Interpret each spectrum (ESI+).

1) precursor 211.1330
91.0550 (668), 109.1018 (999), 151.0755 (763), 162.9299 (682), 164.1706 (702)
The ion is C12H19O3+. RT 15 s. CE 40.
Peak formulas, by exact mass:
  91.0550 C7H7+ loss of C5H12O3
  109.1018 C8H13+ loss of C4H6O3
  151.0755 C9H11O2+ loss of C3H8O

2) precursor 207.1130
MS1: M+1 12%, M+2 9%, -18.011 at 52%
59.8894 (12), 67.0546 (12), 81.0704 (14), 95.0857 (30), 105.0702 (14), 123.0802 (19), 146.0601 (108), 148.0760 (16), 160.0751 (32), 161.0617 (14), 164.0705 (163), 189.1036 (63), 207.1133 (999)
C11H15N2O2+; most likely C11H14N2O2 as [M+H]+. No structure assigned. RT 15 s. CE 40.
Peak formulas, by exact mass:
  67.0546 C5H7+ loss of C6H8N2O2
  81.0704 C6H9+ loss of C5H6N2O2
  95.0857 C7H11+ loss of C4H4N2O2
  105.0702 C8H9+ loss of C3H6N2O2
  123.0802 C8H11O+ loss of C3H4N2O
  146.0601 C9H8NO+ loss of C2H7NO
  148.0760 C9H10NO+ loss of C2H5NO
  164.0705 C9H10NO2+ loss of C2H5N
  189.1036 C11H13N2O+ loss of H2O
  207.1133 C11H15N2O2+ (precursor)

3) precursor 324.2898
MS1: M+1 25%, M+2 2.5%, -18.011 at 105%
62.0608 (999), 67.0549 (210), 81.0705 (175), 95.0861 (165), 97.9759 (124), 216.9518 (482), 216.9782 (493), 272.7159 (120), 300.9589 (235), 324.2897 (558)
[M+H]+ of NAE 18:2, C20H37NO2 (rule-based lipid annotation). RT 15 s. CE 40.
Peak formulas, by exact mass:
  62.0608 C2H8NO+
  67.0549 C5H7+
  81.0705 C6H9+
  95.0861 C7H11+
  324.2897 C20H38NO2+ (precursor)

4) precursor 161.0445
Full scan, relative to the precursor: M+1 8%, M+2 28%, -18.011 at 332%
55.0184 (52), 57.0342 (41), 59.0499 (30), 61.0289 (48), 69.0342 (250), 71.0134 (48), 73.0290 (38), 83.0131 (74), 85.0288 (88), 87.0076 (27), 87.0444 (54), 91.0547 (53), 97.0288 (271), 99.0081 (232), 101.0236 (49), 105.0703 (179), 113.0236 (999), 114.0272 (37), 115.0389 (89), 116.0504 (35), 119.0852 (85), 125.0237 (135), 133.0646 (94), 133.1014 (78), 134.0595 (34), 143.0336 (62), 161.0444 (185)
The ion is C6H9O5+. RT 24 s. CE 40.
Peak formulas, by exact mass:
  55.0184 C3H3O+ loss of C3H6O4
  57.0342 C3H5O+ loss of C3H4O4
  61.0289 C2H5O2+ loss of C4H4O3
  69.0342 C4H5O+ loss of C2H4O4
  71.0134 C3H3O2+ loss of C3H6O3
  83.0131 C4H3O2+ loss of C2H6O3
  85.0288 C4H5O2+ loss of C2H4O3
  87.0444 C4H7O2+ loss of C2H2O3
  97.0288 C5H5O2+ loss of CH2O2 + H2O
  99.0081 C4H3O3+ loss of C2H6O2
  101.0236 C4H5O3+ loss of C2H4O2
  113.0236 C5H5O3+ loss of CH4O2
  115.0389 C5H7O3+ loss of CH2O2
  125.0237 C6H5O3+ loss of 2 H2O
  143.0336 C6H7O4+ loss of H2O
  161.0444 C6H9O5+ (precursor)
Chance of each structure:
  Glucono-1,5-lactone, O=C1OC(CO)C(O)C(O)C1O as [M+H-H2O]+, p=0.24
  ribo-Hexos-3-ulose, O=CC(O)C(=O)C(O)C(O)CO as [M+H-H2O]+, p=0.11
  3-dehydrolevoglucosan, O=C1C(O)C2COC(O2)C1O as [M+H]+, p=0.09
  Gluconic acid, O=C(O)C(O)C(O)C(O)C(O)CO as [M+H-2H2O]+, p=0.05
  not listed, p=0.51

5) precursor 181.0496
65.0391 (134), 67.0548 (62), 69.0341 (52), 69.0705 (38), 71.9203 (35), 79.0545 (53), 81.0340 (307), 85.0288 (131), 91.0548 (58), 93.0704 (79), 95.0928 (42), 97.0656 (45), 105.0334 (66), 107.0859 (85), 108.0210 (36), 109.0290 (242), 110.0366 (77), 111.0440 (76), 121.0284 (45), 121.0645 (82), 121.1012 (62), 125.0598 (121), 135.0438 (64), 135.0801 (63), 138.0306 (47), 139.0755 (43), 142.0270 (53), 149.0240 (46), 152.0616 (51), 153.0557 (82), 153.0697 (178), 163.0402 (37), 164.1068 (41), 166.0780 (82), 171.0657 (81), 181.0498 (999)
The ion is C9H9O4+. May be an in-source fragment. RT 25 s. CE 40.
Peak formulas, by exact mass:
  65.0391 C5H5+ loss of C4H4O4
  67.0548 C5H7+ loss of C4H2O4
  69.0341 C4H5O+ loss of C5H4O3
  79.0545 C6H7+ loss of C3H2O4
  81.0340 C5H5O+ loss of C4H4O3
  85.0288 C4H5O2+ loss of C5H4O2
  91.0548 C7H7+ loss of C2H2O4
  93.0704 C7H9+ loss of C2O4
  97.0656 C6H9O+ loss of C3O3
  105.0334 C7H5O+ loss of C2H4O3
  108.0210 C6H4O2+•
  109.0290 C6H5O2+ loss of C3H4O2
  110.0366 C6H6O2+•
  111.0440 C6H7O2+ loss of C3H2O2
  121.0284 C7H5O2+ loss of C2H4O2
  125.0598 C7H9O2+ loss of C2O2
  135.0438 C8H7O2+ loss of CH2O2
  138.0306 C7H6O3+•
  142.0270 C6H6O4+•
  149.0240 C8H5O3+ loss of CH4O
  153.0557 C8H9O3+ loss of CO
  163.0402 C9H7O3+ loss of H2O
  181.0498 C9H9O4+ (precursor)

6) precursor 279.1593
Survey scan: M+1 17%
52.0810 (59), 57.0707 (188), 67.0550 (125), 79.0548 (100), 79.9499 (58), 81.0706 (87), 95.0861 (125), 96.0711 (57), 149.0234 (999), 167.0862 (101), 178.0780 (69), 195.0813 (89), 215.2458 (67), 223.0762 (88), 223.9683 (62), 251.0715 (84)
The ion is C16H23O4+. Class: Benzene and substituted derivatives. RT 15 s. CE 40.
Peak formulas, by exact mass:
  57.0707 C4H9+
  67.0550 C5H7+
  79.0548 C6H7+
  81.0706 C6H9+ loss of C10H14O4
  95.0861 C7H11+ loss of C9H12O4
  149.0234 C8H5O3+ loss of C8H18O
  167.0862 C13H11+ loss of C3H12O4
  195.0813 C14H11O+ loss of C2H12O3
Chance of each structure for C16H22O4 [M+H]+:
  Dibutyl phthalate, CCCCOC(=O)c1ccccc1C(=O)OCCCC, p=0.29
  Diisobutyl phthalate, CC(C)COC(=O)c1ccccc1C(=O)OCC(C)C, p=0.11
  not listed, p=0.60

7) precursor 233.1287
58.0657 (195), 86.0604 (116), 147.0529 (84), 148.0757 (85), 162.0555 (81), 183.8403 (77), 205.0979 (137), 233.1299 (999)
The ion is C13H17N2O2+. RT 17 s. CE 40.
Peak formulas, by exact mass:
  58.0657 C3H8N+ loss of C10H9NO2
  86.0604 C4H8NO+ loss of C9H9NO
  148.0757 C9H10NO+ loss of C4H7NO
  162.0555 C9H8NO2+ loss of C4H9N
  205.0979 C11H13N2O2+ loss of C2H4
  233.1299 C13H17N2O2+ (precursor)

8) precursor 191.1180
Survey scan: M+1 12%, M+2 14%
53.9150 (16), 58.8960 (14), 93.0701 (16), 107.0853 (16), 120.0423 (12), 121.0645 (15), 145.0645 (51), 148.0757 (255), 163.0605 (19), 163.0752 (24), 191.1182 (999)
The ion is C11H15N2O+. Class: Lupin alkaloids. May be an in-source fragment. RT 25 s. CE 40.
Peak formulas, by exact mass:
  93.0701 C7H9+ loss of C4H6N2O
  107.0853 C8H11+ loss of C3H4N2O
  121.0645 C8H9O+ loss of C3H6N2
  145.0645 C10H9O+ loss of CH6N2
  148.0757 C9H10NO+ loss of C2H5N
  191.1182 C11H15N2O+ (precursor)

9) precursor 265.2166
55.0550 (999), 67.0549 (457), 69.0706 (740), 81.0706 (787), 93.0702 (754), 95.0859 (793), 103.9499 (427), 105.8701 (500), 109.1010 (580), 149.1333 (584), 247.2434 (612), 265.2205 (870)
The ion is C17H29O2+. RT 23 s. CE 40.
Peak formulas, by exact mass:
  55.0550 C4H7+
  67.0549 C5H7+ loss of C12H22O2
  69.0706 C5H9+ loss of C12H20O2
  81.0706 C6H9+ loss of C11H20O2
  93.0702 C7H9+ loss of C10H20O2
  95.0859 C7H11+ loss of C10H18O2
  109.1010 C8H13+ loss of C9H16O2
  149.1333 C11H17+ loss of C6H12O2

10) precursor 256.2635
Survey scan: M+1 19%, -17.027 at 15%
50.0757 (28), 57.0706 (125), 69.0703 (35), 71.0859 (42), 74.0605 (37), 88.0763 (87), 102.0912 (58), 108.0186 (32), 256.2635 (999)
Formula C16H33NO, ion [M+H]+. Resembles Palmitamide (CCCCCCCCCCCCCCCC(N)=O) but not peak for peak; possibly an isomer. The spectrum does not place double bonds or branches. Belongs to Fatty Acyls. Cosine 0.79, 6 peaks. RT 25 s. CE 40.
Peak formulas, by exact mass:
  57.0706 C4H9+ loss of C12H25NO
  69.0703 C5H9+ loss of C11H25NO
  71.0859 C5H11+ loss of C11H23NO
  74.0605 C3H8NO+ loss of C13H26
  88.0763 C4H10NO+ loss of C12H24
  102.0912 C5H12NO+ loss of C11H22
  256.2635 C16H34NO+ (precursor)

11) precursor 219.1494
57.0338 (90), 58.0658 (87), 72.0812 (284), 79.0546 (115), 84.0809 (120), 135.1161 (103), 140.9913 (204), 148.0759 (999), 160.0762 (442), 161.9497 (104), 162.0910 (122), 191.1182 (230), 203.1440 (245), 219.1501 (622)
C13H19N2O+; most likely C13H18N2O as [M+H]+. No structure assigned. RT 22 s. CE 40.
Peak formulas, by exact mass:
  57.0338 C3H5O+ loss of C10H14N2
  58.0658 C3H8N+ loss of C10H11NO
  72.0812 C4H10N+ loss of C9H9NO
  79.0546 C6H7+ loss of C7H12N2O
  84.0809 C5H10N+ loss of C8H9NO
  148.0759 C9H10NO+ loss of C4H9N
  160.0762 C10H10NO+ loss of C3H9N
  162.0910 C10H12NO+ loss of C3H7N
  191.1182 C11H15N2O+ loss of C2H4
  219.1501 C13H19N2O+ (precursor)
Chance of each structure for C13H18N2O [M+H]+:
  CCN1CC2CC(C1)c1cccc(=O)n1C2, p=0.10
  not listed, p=0.90

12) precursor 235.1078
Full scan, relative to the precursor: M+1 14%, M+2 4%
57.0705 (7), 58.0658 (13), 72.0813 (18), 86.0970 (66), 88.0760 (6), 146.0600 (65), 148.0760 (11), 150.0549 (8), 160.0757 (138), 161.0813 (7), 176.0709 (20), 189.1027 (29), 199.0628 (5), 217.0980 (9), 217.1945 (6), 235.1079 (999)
C12H15N2O3+; most likely C12H14N2O3 as [M+H]+. No structure assigned. RT 24 s. CE 40.
Peak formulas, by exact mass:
  57.0705 C4H9+ loss of C8H6N2O3
  58.0658 C3H8N+ loss of C9H7NO3
  72.0813 C4H10N+ loss of C8H5NO3
  88.0760 C4H10NO+ loss of C8H5NO2
  146.0600 C9H8NO+ loss of C3H7NO2
  148.0760 C9H10NO+ loss of C3H5NO2
  150.0549 C8H8NO2+ loss of C4H7NO
  160.0757 C10H10NO+ loss of C2H5NO2
  176.0709 C10H10NO2+ loss of C2H5NO
  189.1027 C11H13N2O+ loss of CH2O2
  217.0980 C12H13N2O2+ loss of H2O
  235.1079 C12H15N2O3+ (precursor)
Chance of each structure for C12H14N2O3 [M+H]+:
  O=C(CO)NCCc1c[nH]c2ccc(O)cc12 (in silico), p=0.05
  O=C(O)N1CC2CC(C1)c1cccc(=O)n1C2 (in silico), p=0.03
  O=C(O)C1NCC2CC1Cn1c2cccc1=O (in silico), p=0.03
  not listed, p=0.89

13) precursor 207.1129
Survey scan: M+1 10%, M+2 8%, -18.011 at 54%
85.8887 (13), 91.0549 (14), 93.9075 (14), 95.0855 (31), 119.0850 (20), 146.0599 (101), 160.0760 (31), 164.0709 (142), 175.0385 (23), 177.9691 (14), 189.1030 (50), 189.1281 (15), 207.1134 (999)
The ion is C11H15N2O2+. RT 25 s. CE 40.
Peak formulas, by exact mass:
  91.0549 C7H7+ loss of C4H8N2O2
  95.0855 C7H11+ loss of C4H4N2O2
  119.0850 C9H11+ loss of C2H4N2O2
  146.0599 C9H8NO+ loss of C2H7NO
  160.0760 C10H10NO+ loss of CH5NO
  164.0709 C9H10NO2+ loss of C2H5N
  189.1030 C11H13N2O+ loss of H2O
  207.1134 C11H15N2O2+ (precursor)

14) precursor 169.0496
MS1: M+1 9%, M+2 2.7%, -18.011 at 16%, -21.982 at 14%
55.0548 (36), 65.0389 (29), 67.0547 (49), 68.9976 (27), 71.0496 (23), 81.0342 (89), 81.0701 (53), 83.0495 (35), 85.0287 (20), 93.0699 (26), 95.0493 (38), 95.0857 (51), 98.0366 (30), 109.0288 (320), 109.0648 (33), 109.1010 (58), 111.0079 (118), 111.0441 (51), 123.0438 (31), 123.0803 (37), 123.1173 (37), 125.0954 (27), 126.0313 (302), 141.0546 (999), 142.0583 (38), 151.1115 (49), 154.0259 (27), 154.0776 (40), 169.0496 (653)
C8H9O4+; most likely C8H8O4 as [M+H]+. No structure assigned. RT 25 s. CE 40.
Peak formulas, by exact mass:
  67.0547 C5H7+ loss of C3H2O4
  81.0342 C5H5O+ loss of C3H4O3
  81.0701 C6H9+ loss of C2O4
  109.0288 C6H5O2+ loss of C2H4O2
  111.0079 C5H3O3+ loss of C3H6O
  111.0441 C6H7O2+ loss of C2H2O2
  126.0313 C6H6O3+•
  141.0546 C7H9O3+ loss of CO
  169.0496 C8H9O4+ (precursor)
Chance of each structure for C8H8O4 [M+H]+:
  2,6-Dimethoxyquinone, COC1=CC(=O)C=C(OC)C1=O, p=0.30
  2,5-Dimethoxy-1,4-benzoquinone, COC1=CC(=O)C(OC)=CC1=O, p=0.17
  4,5-dimethoxycyclohexa-3,5-diene-1,2-dione, COC1=CC(=O)C(=O)C=C1OC, p=0.09
  3,5-dimethoxycyclohexa-3,5-diene-1,2-dione, COC1=CC(=O)C(=O)C(OC)=C1, p=0.05
  not listed, p=0.39

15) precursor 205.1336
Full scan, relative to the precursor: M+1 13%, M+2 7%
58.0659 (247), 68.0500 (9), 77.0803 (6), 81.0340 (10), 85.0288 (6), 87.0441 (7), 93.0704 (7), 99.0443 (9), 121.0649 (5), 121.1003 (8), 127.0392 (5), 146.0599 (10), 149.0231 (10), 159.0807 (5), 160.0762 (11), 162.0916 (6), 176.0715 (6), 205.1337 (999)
C12H17N2O+; most likely C12H16N2O as [M+H]+. No structure assigned. RT 23 s. CE 40.
Peak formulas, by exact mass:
  58.0659 C3H8N+ loss of C9H9NO
  160.0762 C10H10NO+ loss of C2H7N
  205.1337 C12H17N2O+ (precursor)
Chance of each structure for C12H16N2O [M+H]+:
  N-Methylcytisine, CN1CC2CC(C1)c1cccc(=O)n1C2, p=0.47
  not listed, p=0.53

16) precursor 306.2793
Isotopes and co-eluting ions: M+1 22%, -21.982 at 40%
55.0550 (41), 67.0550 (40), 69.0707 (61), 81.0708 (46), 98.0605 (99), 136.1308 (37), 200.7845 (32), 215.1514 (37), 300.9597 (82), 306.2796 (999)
The ion is C20H36NO+. RT 15 s. CE 40.
Peak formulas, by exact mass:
  55.0550 C4H7+
  67.0550 C5H7+
  69.0707 C5H9+
  81.0708 C6H9+
  98.0605 C5H8NO+
  306.2796 C20H36NO+ (precursor)

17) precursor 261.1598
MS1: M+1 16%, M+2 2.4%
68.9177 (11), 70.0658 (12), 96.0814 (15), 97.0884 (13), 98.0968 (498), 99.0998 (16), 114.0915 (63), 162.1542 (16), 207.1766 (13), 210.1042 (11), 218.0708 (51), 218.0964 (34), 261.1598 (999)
C15H21N2O2+; most likely C15H20N2O2 as [M+H]+. No structure assigned. RT 24 s. CE 40.
Peak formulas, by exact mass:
  98.0968 C6H12N+ loss of C9H9NO2
  114.0915 C6H12NO+ loss of C9H9NO
  261.1598 C15H21N2O2+ (precursor)
Chance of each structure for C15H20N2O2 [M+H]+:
  Baptifoline, O=c1cccc2n1CC1CC2CN2CCC(O)CC12, p=0.10
  O=c1cccc2n1CC1CC2CN2CCCCC12O, p=0.06
  not listed, p=0.84

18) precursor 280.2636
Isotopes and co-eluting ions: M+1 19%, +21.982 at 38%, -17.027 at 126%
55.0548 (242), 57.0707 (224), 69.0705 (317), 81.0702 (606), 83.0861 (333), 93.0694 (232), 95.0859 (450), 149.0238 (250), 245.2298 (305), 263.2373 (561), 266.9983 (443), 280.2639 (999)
The ion is C18H34NO+. RT 15 s. CE 40.
Peak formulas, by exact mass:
  55.0548 C4H7+
  57.0707 C4H9+
  69.0705 C5H9+
  81.0702 C6H9+ loss of C12H25NO
  83.0861 C6H11+ loss of C12H23NO
  93.0694 C7H9+ loss of C11H25NO
  95.0859 C7H11+ loss of C11H23NO
  263.2373 C18H31O+ loss of NH3
  280.2639 C18H34NO+ (precursor)

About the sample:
Organism: Triticum aestivum
Instrument: Thermo Q Exactive HF-X Orbitrap
Strain: Zhoumai 22
Material: grain
Method: positive polarity, C18
Extract: 80% methanol
Sample metadata: sample source: wheat grains; chromatography: Reversed phase; Thermo Hypersil GOLD C18 (100 x 2.1mm, 1.9um)
Dataset: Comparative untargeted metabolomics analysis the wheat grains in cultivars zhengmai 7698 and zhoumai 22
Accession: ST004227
